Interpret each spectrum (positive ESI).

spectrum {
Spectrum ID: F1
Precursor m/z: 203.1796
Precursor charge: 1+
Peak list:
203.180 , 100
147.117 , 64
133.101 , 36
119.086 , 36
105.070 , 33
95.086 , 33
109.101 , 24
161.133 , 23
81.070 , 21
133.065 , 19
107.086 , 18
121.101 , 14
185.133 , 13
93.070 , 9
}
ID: The ion is C15H23+. Confidence 1.00. Retention time: 300 s.
Assigned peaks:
- m/z 81.070 C6H9+ loss of C9H14
- m/z 93.070 C7H9+ loss of C8H14
- m/z 95.086 C7H11+ loss of C8H12
- m/z 105.070 C8H9+ loss of C7H14
- m/z 107.086 C8H11+ loss of C7H12
- m/z 109.101 C8H13+ loss of C7H10
- m/z 119.086 C9H11+ loss of C6H12
- m/z 161.133 C12H17+ loss of C3H6
- m/z 203.180 precursor

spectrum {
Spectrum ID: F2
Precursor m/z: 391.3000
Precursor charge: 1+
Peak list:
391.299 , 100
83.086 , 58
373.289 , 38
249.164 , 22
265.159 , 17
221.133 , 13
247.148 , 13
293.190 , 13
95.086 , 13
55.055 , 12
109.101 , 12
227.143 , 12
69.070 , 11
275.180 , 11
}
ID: Ion formula probably C28H39O+. Confidence 0.55. Retention time: 295 s.
Assigned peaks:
- m/z 55.055 C4H7+
- m/z 69.070 C5H9+
- m/z 83.086 C6H11+
- m/z 95.086 C7H11+
- m/z 109.101 C8H13+
- m/z 221.133 C17H17+ loss of C11H22O
- m/z 227.143 C16H19O+ loss of C12H20
- m/z 247.148 C19H19+ loss of C9H20O
- m/z 249.164 C19H21+ loss of C9H18O
- m/z 265.159 C19H21O+ loss of C9H18
- m/z 275.180 C21H23+ loss of C7H16O
- m/z 293.190 C21H25O+ loss of C7H14
- m/z 373.289 C28H37+ loss of H2O
- m/z 391.299 precursor

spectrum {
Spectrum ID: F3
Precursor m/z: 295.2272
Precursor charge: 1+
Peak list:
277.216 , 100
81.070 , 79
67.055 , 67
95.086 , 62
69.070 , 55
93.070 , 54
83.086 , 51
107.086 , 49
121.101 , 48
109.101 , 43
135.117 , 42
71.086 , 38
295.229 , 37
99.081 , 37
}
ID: The ion is C18H31O3+. Confidence 1.00. Retention time: 303 s.
Assigned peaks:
- m/z 67.055 C5H7+
- m/z 69.070 C5H9+
- m/z 71.086 C5H11+
- m/z 81.070 C6H9+
- m/z 83.086 C6H11+
- m/z 93.070 C7H9+
- m/z 95.086 C7H11+
- m/z 99.081 C6H11O+ loss of C12H20O2
- m/z 107.086 C8H11+ loss of C10H20O3
- m/z 109.101 C8H13+ loss of C10H18O3
- m/z 277.216 C18H29O2+ loss of H2O
- m/z 295.229 precursor

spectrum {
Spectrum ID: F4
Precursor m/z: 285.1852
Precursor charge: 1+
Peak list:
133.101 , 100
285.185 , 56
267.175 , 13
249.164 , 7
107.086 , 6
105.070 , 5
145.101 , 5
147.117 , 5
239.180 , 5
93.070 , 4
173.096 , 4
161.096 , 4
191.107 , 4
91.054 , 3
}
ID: The ion is C19H25O2+. Confidence 1.00. Retention time: 299 s.
Assigned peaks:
- m/z 93.070 C7H9+ loss of C12H16O2
- m/z 105.070 C8H9+ loss of C11H16O2
- m/z 107.086 C8H11+ loss of C11H14O2
- m/z 173.096 C12H13O+ loss of C7H12O
- m/z 239.180 C18H23+ loss of CH2O2
- m/z 249.164 C19H21+ loss of 2 H2O
- m/z 267.175 C19H23O+ loss of H2O
- m/z 285.185 precursor

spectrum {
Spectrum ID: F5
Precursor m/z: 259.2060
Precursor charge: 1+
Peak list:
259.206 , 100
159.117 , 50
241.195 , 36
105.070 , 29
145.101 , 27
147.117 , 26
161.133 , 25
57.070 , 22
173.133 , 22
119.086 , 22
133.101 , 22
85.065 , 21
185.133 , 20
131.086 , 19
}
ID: The ion is C18H27O+. Confidence 1.00. Retention time: 297 s.
Assigned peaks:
- m/z 57.070 C4H9+
- m/z 85.065 C5H9O+ loss of C13H18
- m/z 105.070 C8H9+ loss of C10H18O
- m/z 119.086 C9H11+ loss of C9H16O
- m/z 159.117 C12H15+ loss of C6H12O
- m/z 161.133 C12H17+ loss of C6H10O
- m/z 173.133 C13H17+ loss of C5H10O
- m/z 185.133 C14H17+ loss of C4H10O
- m/z 241.195 C18H25+ loss of H2O
- m/z 259.206 precursor

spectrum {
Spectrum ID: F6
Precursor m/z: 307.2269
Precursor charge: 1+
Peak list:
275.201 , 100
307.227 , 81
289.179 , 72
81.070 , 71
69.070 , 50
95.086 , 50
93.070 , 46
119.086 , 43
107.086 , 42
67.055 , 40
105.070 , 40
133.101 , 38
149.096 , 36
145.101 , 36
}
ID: The ion is C19H31O3+. Confidence 1.00. Retention time: 299 s.
Assigned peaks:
- m/z 67.055 C5H7+
- m/z 69.070 C5H9+
- m/z 81.070 C6H9+
- m/z 93.070 C7H9+
- m/z 95.086 C7H11+
- m/z 105.070 C8H9+
- m/z 107.086 C8H11+
- m/z 119.086 C9H11+ loss of C10H20O3
- m/z 149.096 C10H13O+ loss of C9H18O2
- m/z 275.201 C18H27O2+ loss of CH4O
- m/z 307.227 precursor

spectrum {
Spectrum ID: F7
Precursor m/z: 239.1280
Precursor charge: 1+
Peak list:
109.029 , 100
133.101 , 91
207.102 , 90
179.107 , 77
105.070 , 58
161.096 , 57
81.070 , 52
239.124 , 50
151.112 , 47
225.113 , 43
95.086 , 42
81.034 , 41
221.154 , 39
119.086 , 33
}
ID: Ion C13H19O4+, likely [M+H]+ of C13H18O4; structure open. Confidence 0.82. Retention time: 302 s.
Possible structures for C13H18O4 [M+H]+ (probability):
- COC(=O)CCCCCCc1ccc(C=O)o1 (in silico) (8%)
- methyl 7-(4-formylfuran-3-yl)heptanoate, COC(=O)CCCCCCc1cocc1C=O (6%)
- 8-(5-formylfuran-2-yl)octanoic acid, O=Cc1ccc(CCCCCCCC(=O)O)o1 (5%)
- methyl 7-(3,5-dioxocyclopenten-1-yl)heptanoate, COC(=O)CCCCCCC1=CC(=O)CC1=O (5%)
- other (76%)
Assigned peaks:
- m/z 81.034 C5H5O+ loss of C8H14O3
- m/z 81.070 C6H9+ loss of C7H10O4
- m/z 95.086 C7H11+ loss of C6H8O4
- m/z 105.070 C8H9+ loss of C5H10O4
- m/z 109.029 C6H5O2+ loss of C7H14O2
- m/z 119.086 C9H11+ loss of C4H8O4
- m/z 151.112 C10H15O+ loss of C3H4O3
- m/z 161.096 C11H13O+ loss of C2H6O3
- m/z 179.107 C11H15O2+ loss of C2H4O2
- m/z 207.102 C12H15O3+ loss of CH4O
- m/z 225.113 C12H17O4+ loss of CH2

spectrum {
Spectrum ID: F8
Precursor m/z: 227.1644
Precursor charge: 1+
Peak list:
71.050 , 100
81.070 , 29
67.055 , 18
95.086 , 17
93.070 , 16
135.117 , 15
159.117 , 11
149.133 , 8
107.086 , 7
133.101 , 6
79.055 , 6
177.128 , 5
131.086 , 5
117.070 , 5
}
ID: The ion is C13H23O3+. Likely class: Fatty Acyls. Confidence 1.00. Retention time: 298 s.
Assigned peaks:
- m/z 67.055 C5H7+ loss of C8H16O3
- m/z 71.050 C4H7O+ loss of C9H16O2
- m/z 79.055 C6H7+ loss of C7H16O3
- m/z 81.070 C6H9+ loss of C7H14O3
- m/z 93.070 C7H9+ loss of C6H14O3
- m/z 95.086 C7H11+ loss of C6H12O3
- m/z 107.086 C8H11+ loss of C5H12O3
- m/z 117.070 C9H9+ loss of C4H14O3
- m/z 149.133 C11H17+ loss of C2H6O3
- m/z 159.117 C12H15+ loss of CH8O3
- m/z 177.128 C12H17O+ loss of CH6O2

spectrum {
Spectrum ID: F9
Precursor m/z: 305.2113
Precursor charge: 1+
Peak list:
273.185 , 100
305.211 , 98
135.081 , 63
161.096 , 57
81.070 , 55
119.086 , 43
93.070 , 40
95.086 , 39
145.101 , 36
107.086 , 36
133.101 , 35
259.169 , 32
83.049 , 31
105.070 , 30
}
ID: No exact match. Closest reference: FA 18:3;O2 ([M+H-H2O]+ 293.2111), shifted by +12.0000 (+C). Ion formula C19H29O3+. The scaffold is a hypothesis. Retention time: 299 s.
Assigned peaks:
- m/z 81.070 C6H9+
- m/z 83.049 C5H7O+
- m/z 93.070 C7H9+
- m/z 95.086 C7H11+
- m/z 105.070 C8H9+
- m/z 107.086 C8H11+ loss of C11H18O3
- m/z 119.086 C9H11+ loss of C10H18O3
- m/z 135.081 C9H11O+ loss of C10H18O2
- m/z 161.096 C11H13O+ loss of C8H16O2
- m/z 305.211 precursor

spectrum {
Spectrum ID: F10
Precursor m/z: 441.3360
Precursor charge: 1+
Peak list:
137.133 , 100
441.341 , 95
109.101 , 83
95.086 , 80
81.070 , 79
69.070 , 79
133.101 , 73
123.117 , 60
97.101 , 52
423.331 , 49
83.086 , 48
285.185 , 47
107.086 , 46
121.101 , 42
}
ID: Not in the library, but it fragments like Ergosterol peroxide (CC(C)C(C)C=CC(C)C1CCC2C1(C)CCC1C23C=CC2(CC(O)CCC12C)OO3) offset by +12.0000 = +C. That gives C29H44O3 ([M+H]+). The link is tentative. Retention time: 294 s.
Assigned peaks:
- m/z 69.070 C5H9+
- m/z 81.070 C6H9+
- m/z 83.086 C6H11+
- m/z 95.086 C7H11+
- m/z 97.101 C7H13+
- m/z 107.086 C8H11+
- m/z 109.101 C8H13+
- m/z 123.117 C9H15+
- m/z 137.133 C10H17+
- m/z 441.341 precursor

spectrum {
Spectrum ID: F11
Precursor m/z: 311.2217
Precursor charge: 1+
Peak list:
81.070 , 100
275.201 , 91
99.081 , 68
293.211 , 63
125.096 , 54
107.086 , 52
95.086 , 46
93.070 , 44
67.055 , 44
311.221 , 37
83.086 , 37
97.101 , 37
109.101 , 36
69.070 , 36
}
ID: The ion is C18H31O4+. Confidence 1.00. Retention time: 302 s.
Assigned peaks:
- m/z 67.055 C5H7+
- m/z 69.070 C5H9+
- m/z 81.070 C6H9+
- m/z 83.086 C6H11+
- m/z 93.070 C7H9+
- m/z 95.086 C7H11+
- m/z 97.101 C7H13+
- m/z 99.081 C6H11O+
- m/z 107.086 C8H11+
- m/z 109.101 C8H13+
- m/z 125.096 C8H13O+ loss of C10H18O3
- m/z 275.201 C18H27O2+ loss of 2 H2O
- m/z 293.211 C18H29O3+ loss of H2O
- m/z 311.221 precursor

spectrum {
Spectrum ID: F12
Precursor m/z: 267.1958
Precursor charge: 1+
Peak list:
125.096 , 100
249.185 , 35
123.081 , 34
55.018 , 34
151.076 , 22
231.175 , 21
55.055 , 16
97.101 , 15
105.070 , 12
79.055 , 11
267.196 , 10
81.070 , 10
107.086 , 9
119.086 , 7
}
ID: The ion is C16H27O3+. Confidence 1.00. Retention time: 297 s.
Assigned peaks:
- m/z 55.018 C3H3O+
- m/z 55.055 C4H7+
- m/z 79.055 C6H7+ loss of C10H20O3
- m/z 81.070 C6H9+ loss of C10H18O3
- m/z 97.101 C7H13+ loss of C9H14O3
- m/z 105.070 C8H9+ loss of C8H18O3
- m/z 107.086 C8H11+ loss of C8H16O3
- m/z 119.086 C9H11+ loss of C7H16O3
- m/z 123.081 C8H11O+ loss of C8H16O2
- m/z 125.096 C8H13O+ loss of C8H14O2
- m/z 151.076 C9H11O2+ loss of C7H16O
- m/z 231.175 C16H23O+ loss of 2 H2O
- m/z 249.185 C16H25O2+ loss of H2O
- m/z 267.196 precursor

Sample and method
Source given for the study: environmental samples
Instrument: Q Exactive
This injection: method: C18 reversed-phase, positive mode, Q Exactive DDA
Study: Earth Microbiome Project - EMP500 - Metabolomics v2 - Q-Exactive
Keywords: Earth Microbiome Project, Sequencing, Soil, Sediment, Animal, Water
